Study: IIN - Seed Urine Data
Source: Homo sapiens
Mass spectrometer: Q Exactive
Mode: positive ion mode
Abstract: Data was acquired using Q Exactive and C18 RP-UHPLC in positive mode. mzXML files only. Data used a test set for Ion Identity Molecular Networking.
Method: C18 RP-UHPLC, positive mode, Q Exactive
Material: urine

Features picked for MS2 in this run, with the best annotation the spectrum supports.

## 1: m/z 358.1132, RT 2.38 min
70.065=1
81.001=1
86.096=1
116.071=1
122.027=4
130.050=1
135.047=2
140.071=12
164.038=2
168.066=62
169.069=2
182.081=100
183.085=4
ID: C15H20NO9+; most likely C15H19NO9 as [M+H]+. No structure assigned.
Fragment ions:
- 182.081 C9H12NO3+
- 168.066 C8H10NO3+
- 140.071 C7H10NO2+

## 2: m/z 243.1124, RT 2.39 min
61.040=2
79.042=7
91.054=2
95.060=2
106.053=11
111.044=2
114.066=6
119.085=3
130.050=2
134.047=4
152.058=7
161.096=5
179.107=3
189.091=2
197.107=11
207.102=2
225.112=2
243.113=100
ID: Ion formula C14H15N2O2+; adduct and structure open.
Fragment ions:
- 243.113 C14H15N2O2+ (precursor)
- 197.107 C13H13N2+
- 189.091 C12H13O2+
- 161.096 C11H13O+
- 152.058 C7H8N2O2+•
- 134.047 C7H6N2O+•
- 119.085 C9H11+
- 111.044 C6H7O2+
- 106.053 C6H6N2+•
- 95.060 C5H7N2+
- 91.054 C7H7+
- 79.042 C5H5N+•

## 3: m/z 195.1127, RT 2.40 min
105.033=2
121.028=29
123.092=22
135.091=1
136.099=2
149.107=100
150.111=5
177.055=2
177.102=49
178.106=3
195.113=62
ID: Ion formula C10H15N2O2+; adduct and structure open.
Fragment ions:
- 195.113 C10H15N2O2+ (precursor)
- 177.102 C10H13N2O+
- 149.107 C9H13N2+
- 123.092 C7H11N2+
- 121.028 C7H5O2+
Candidates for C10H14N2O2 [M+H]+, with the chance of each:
- 3-ethyl-4-(1H-imidazol-5-ylmethyl)oxolan-2-one, CCC1C(=O)OCC1Cc1cnc[nH]1, p=0.11
- Laccarin, CC(O)=C1C(O)=NC2C1=NCCC2C, p=0.07
- 3-(4,5,6,7-tetrahydro-1H-benzimidazol-2-yl)propanoic acid, O=C(O)CCc1nc2c([nH]1)CCCC2, p=0.04
- something else, p=0.78

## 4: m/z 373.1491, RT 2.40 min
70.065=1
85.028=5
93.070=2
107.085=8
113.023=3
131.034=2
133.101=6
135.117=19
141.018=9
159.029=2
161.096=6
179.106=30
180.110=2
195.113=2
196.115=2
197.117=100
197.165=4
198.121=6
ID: C17H25O9+; most likely C17H24O9 as [M+H]+. No structure assigned.
Fragment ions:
- 197.117 C11H17O3+
- 179.106 C11H15O2+
- 161.096 C11H13O+
- 141.018 C6H5O4+
- 135.117 C10H15+
- 133.101 C10H13+
- 107.085 C8H11+
- 85.028 C4H5O2+
Candidates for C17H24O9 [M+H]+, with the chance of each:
- CC1(C)CC(OC2OC(C(=O)O)C(O)C(O)C2O)CC2(C)OC(=O)C=C12 (in silico), p=0.18
- something else, p=0.82

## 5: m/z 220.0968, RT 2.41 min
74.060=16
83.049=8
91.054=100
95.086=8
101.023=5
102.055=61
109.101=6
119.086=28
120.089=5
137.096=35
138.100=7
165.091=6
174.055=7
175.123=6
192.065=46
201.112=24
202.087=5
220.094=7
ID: Ion formula C12H14NO3+; adduct and structure open.
Fragment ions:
- 202.087 C12H12NO2+
- 192.065 C10H10NO3+
- 174.055 C10H8NO2+
- 165.091 C10H13O2+
- 137.096 C9H13O+
- 119.086 C9H11+
- 102.055 C4H8NO2+
- 101.023 C4H5O3+
- 95.086 C7H11+
- 91.054 C7H7+
- 83.049 C5H7O+
- 74.060 C3H8NO+

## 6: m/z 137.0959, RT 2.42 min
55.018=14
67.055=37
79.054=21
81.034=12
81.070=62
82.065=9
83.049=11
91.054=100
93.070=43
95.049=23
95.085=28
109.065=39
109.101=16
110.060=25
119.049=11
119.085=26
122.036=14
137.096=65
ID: Ion formula C9H13O+; adduct and structure open. May be an in-source fragment.
Fragment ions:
- 137.096 C9H13O+ (precursor)
- 119.085 C9H11+
- 109.101 C8H13+
- 109.065 C7H9O+
- 95.085 C7H11+
- 95.049 C6H7O+
- 93.070 C7H9+
- 91.054 C7H7+
- 83.049 C5H7O+
- 81.070 C6H9+
- 81.034 C5H5O+
- 79.054 C6H7+
- 67.055 C5H7+
- 55.018 C3H3O+

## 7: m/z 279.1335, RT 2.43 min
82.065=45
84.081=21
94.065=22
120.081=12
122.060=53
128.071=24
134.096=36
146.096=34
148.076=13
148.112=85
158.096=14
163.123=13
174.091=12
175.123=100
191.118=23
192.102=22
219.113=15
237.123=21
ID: Ion formula probably C14H19N2O4+.
Fragment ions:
- 237.123 C12H17N2O3+
- 219.113 C12H15N2O2+
- 192.102 C11H14NO2+
- 191.118 C11H15N2O+
- 175.123 C11H15N2+
- 174.091 C11H12NO+
- 163.123 C10H15N2+
- 158.096 C11H12N+
- 148.112 C10H14N+
- 148.076 C9H10NO+
- 146.096 C10H12N+
- 134.096 C9H12N+
- 128.071 C6H10NO2+
- 122.060 C7H8NO+
- 120.081 C8H10N+
- 94.065 C6H8N+
- 84.081 C5H10N+
- 82.065 C5H8N+

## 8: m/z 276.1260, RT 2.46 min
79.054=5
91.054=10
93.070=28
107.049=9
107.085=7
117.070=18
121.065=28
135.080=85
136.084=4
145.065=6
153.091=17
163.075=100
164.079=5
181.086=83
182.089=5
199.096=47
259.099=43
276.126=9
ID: C12H22NO4S+; most likely C12H18O4S as [M+NH4]+. No structure assigned.
Fragment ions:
- 276.126 C12H22NO4S+ (precursor)
- 259.099 C12H19O4S+
- 199.096 C10H15O4+
- 181.086 C10H13O3+
- 163.075 C10H11O2+
- 153.091 C9H13O2+
- 145.065 C10H9O+
- 135.080 C9H11O+
- 121.065 C8H9O+
- 117.070 C9H9+
- 107.085 C8H11+
- 107.049 C7H7O+
- 93.070 C7H9+
- 91.054 C7H7+
- 79.054 C6H7+

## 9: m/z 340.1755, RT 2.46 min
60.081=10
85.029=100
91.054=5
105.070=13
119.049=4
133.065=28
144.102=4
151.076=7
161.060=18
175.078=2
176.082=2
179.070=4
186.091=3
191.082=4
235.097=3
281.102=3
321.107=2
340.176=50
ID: Ion formula C17H26NO6+; adduct and structure open. Likely class: Fatty Acyls.
Fragment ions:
- 340.176 C17H26NO6+ (precursor)
- 179.070 C10H11O3+
- 161.060 C10H9O2+
- 151.076 C9H11O2+
- 144.102 C7H14NO2+
- 133.065 C9H9O+
- 119.049 C8H7O+
- 105.070 C8H9+
- 91.054 C7H7+
- 85.029 C4H5O2+
- 60.081 C3H10N+

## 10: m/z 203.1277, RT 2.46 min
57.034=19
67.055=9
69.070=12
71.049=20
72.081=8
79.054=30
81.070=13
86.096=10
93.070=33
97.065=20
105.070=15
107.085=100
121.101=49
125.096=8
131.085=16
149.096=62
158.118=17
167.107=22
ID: C10H19O4+; most likely C10H18O4 as [M+H]+. No structure assigned.
Fragment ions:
- 167.107 C10H15O2+
- 149.096 C10H13O+
- 131.085 C10H11+
- 125.096 C8H13O+
- 121.101 C9H13+
- 107.085 C8H11+
- 105.070 C8H9+
- 97.065 C6H9O+
- 93.070 C7H9+
- 81.070 C6H9+
- 79.054 C6H7+
- 71.049 C4H7O+
- 69.070 C5H9+
- 67.055 C5H7+
- 57.034 C3H5O+

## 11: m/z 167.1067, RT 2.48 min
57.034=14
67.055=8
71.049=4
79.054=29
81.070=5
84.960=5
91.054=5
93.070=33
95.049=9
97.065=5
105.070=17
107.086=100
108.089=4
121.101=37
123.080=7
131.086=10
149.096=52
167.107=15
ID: Ion formula C10H15O2+; adduct and structure open.
Fragment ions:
- 167.107 C10H15O2+ (precursor)
- 149.096 C10H13O+
- 131.086 C10H11+
- 123.080 C8H11O+
- 121.101 C9H13+
- 107.086 C8H11+
- 105.070 C8H9+
- 97.065 C6H9O+
- 95.049 C6H7O+
- 93.070 C7H9+
- 91.054 C7H7+
- 81.070 C6H9+
- 79.054 C6H7+
- 71.049 C4H7O+
- 67.055 C5H7+
- 57.034 C3H5O+

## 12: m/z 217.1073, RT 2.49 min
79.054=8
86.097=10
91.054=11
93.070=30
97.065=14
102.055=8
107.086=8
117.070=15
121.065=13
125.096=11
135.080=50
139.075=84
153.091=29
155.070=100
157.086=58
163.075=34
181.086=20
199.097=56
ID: Formula only (level 4): ion C10H17O5+; adduct uncertain.
Fragment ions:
- 199.097 C10H15O4+
- 181.086 C10H13O3+
- 163.075 C10H11O2+
- 157.086 C8H13O3+
- 155.070 C8H11O3+
- 153.091 C9H13O2+
- 139.075 C8H11O2+
- 135.080 C9H11O+
- 125.096 C8H13O+
- 121.065 C8H9O+
- 117.070 C9H9+
- 107.086 C8H11+
- 97.065 C6H9O+
- 93.070 C7H9+
- 91.054 C7H7+
- 79.054 C6H7+

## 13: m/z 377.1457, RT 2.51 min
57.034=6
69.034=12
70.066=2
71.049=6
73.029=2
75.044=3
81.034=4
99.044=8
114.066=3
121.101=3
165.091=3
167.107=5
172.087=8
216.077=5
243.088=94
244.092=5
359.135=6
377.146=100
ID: [M+H]+, C17H20N4O6, Cc1cc2nc3c(O)nc(=O)nc-3n(CC(O)C(O)C(O)CO)c2cc1C, Riboflavin [level 2]. Class: Organoheterocyclic compounds / Pteridines and derivatives.
Fragment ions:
- 377.146 C17H21N4O6+ (precursor)
- 359.135 C17H19N4O5+
- 243.088 C12H11N4O2+ from *n1c2nc(=O)nc(O)c-2nc2cc(C)c(C)cc21
- 216.077 C11H10N3O2+
- 172.087 C10H10N3+
- 99.044 C5H7O2+
- 81.034 C5H5O+
- 75.044 C3H7O2+
- 73.029 C3H5O2+
- 71.049 C4H7O+
- 69.034 C4H5O+
- 57.034 C3H5O+

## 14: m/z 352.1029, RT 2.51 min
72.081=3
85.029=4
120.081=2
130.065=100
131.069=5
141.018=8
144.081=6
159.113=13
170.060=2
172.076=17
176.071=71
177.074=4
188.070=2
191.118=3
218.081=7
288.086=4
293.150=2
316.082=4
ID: C16H18NO8+; most likely C16H17NO8 as [M+H]+. No structure assigned.
Fragment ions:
- 218.081 C12H12NO3+
- 176.071 C10H10NO2+
- 172.076 C11H10NO+
- 144.081 C10H10N+
- 141.018 C6H5O4+
- 130.065 C9H8N+
Candidates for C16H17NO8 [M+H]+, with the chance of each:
- O=C(O)Cc1cn(C2OC(C(=O)O)C(O)C(O)C2O)c2ccccc12 (in silico), p=0.19
- Indolylacetylglucuronide, O=C(Cc1c[nH]c2ccccc12)OC1OC(C(=O)O)C(O)C(O)C1O, p=0.04
- something else, p=0.77

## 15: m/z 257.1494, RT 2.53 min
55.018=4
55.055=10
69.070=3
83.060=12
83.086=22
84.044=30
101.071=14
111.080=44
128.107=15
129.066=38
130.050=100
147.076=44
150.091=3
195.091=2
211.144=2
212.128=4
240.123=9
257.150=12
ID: C12H21N2O4+; most likely C12H20N2O4 as [M+H]+. No structure assigned.
Fragment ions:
- 257.150 C12H21N2O4+ (precursor)
- 240.123 C12H18NO4+
- 147.076 C5H11N2O3+
- 130.050 C5H8NO3+
- 129.066 C5H9N2O2+
- 128.107 C7H14NO+
- 111.080 C7H11O+
- 101.071 C4H9N2O+
- 84.044 C4H6NO+
- 83.086 C6H11+
- 83.060 C4H7N2+
- 55.055 C4H7+
- 55.018 C3H3O+
Candidates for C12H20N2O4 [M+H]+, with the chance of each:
- N(2)-[(2E)-3-methylhex-2-enoyl]-glutamine, CCCC(C)=CC(=O)NC(CCC(N)=O)C(=O)O, p=0.17
- 5-amino-2-(hept-2-enoylamino)-5-oxopentanoic acid, CCCCC=CC(=O)NC(CCC(N)=O)C(=O)O (in silico), p=0.06
- something else, p=0.77

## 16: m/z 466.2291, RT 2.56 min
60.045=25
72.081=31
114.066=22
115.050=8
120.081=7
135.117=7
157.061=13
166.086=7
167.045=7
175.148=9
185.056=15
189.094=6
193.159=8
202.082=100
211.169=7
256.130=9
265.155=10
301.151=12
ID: C21H32N5O7+; most likely C21H31N5O7 as [M+H]+. No structure assigned. Likely class: Polypeptides.
Fragment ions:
- 301.151 C12H21N4O5+
- 265.155 C14H21N2O3+
- 256.130 C11H18N3O4+
- 211.169 C13H23O2+
- 202.082 C7H12N3O4+
- 193.159 C13H21O+
- 185.056 C7H9N2O4+
- 175.148 C13H19+
- 167.045 C7H7N2O3+
- 166.086 C9H12NO2+
- 157.061 C6H9N2O3+
- 135.117 C10H15+
- 120.081 C8H10N+
- 115.050 C4H7N2O2+
- 114.066 C4H8N3O+
- 72.081 C4H10N+
- 60.045 C2H6NO+
Candidates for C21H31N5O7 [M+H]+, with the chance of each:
- CC(C)C(NC(=O)C(CC(N)=O)NC(=O)C(N)CO)C(=O)NC(Cc1ccccc1)C(=O)O (in silico), p=0.22
- something else, p=0.78

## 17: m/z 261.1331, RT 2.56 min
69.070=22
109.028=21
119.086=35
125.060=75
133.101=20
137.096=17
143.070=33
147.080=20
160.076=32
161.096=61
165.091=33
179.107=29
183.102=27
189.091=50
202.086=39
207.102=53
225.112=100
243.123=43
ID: C12H21O6+; most likely C12H20O6 as [M+H]+. No structure assigned.
Fragment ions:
- 243.123 C12H19O5+
- 225.112 C12H17O4+
- 207.102 C12H15O3+
- 189.091 C12H13O2+
- 183.102 C10H15O3+
- 179.107 C11H15O2+
- 165.091 C10H13O2+
- 161.096 C11H13O+
- 147.080 C10H11O+
- 143.070 C7H11O3+
- 137.096 C9H13O+
- 133.101 C10H13+
- 125.060 C7H9O2+
- 119.086 C9H11+
- 109.028 C6H5O2+
- 69.070 C5H9+

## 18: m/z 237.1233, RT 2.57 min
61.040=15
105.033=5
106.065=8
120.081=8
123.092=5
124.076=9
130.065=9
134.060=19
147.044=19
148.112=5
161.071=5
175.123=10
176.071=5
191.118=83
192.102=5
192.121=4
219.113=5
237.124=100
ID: C12H17N2O3+; most likely C12H16N2O3 as [M+H]+. No structure assigned.
Fragment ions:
- 237.124 C12H17N2O3+ (precursor)
- 219.113 C12H15N2O2+
- 192.102 C11H14NO2+
- 191.118 C11H15N2O+
- 176.071 C10H10NO2+
- 175.123 C11H15N2+
- 161.071 C9H9N2O+
- 148.112 C10H14N+
- 147.044 C9H7O2+
- 134.060 C8H8NO+
- 130.065 C9H8N+
- 124.076 C7H10NO+
- 123.092 C7H11N2+
- 120.081 C8H10N+
- 106.065 C7H8N+
- 105.033 C7H5O+

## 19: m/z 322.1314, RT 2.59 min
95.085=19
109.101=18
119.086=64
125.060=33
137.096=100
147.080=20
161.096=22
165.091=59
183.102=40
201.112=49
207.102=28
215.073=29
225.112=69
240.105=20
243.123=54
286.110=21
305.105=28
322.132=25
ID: C13H24NO6S+; most likely C13H23NO6S as [M+H]+. No structure assigned.
Fragment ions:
- 322.132 C13H24NO6S+ (precursor)
- 305.105 C13H21O6S+
- 286.110 C13H20NO4S+
- 243.123 C12H19O5+
- 240.105 C12H18NO2S+
- 225.112 C12H17O4+
- 215.073 C10H15O3S+
- 207.102 C12H15O3+
- 201.112 C10H17O4+
- 183.102 C10H15O3+
- 165.091 C10H13O2+
- 161.096 C11H13O+
- 147.080 C10H11O+
- 137.096 C9H13O+
- 125.060 C7H9O2+
- 119.086 C9H11+
- 109.101 C8H13+
- 95.085 C7H11+
Candidates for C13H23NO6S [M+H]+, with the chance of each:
- NC(CSC(CCCCCCC(=O)O)CC(=O)O)C(=O)O (in silico), p=0.11
- something else, p=0.89

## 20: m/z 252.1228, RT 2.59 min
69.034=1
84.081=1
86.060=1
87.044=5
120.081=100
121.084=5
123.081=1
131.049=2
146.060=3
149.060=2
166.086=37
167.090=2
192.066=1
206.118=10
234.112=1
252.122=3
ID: C13H18NO4+; most likely C13H17NO4 as [M+H]+. No structure assigned. Likely class: Carboxylic acids and derivatives.
Fragment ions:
- 252.122 C13H18NO4+ (precursor)
- 206.118 C12H16NO2+
- 166.086 C9H12NO2+
- 120.081 C8H10N+
- 87.044 C4H7O2+
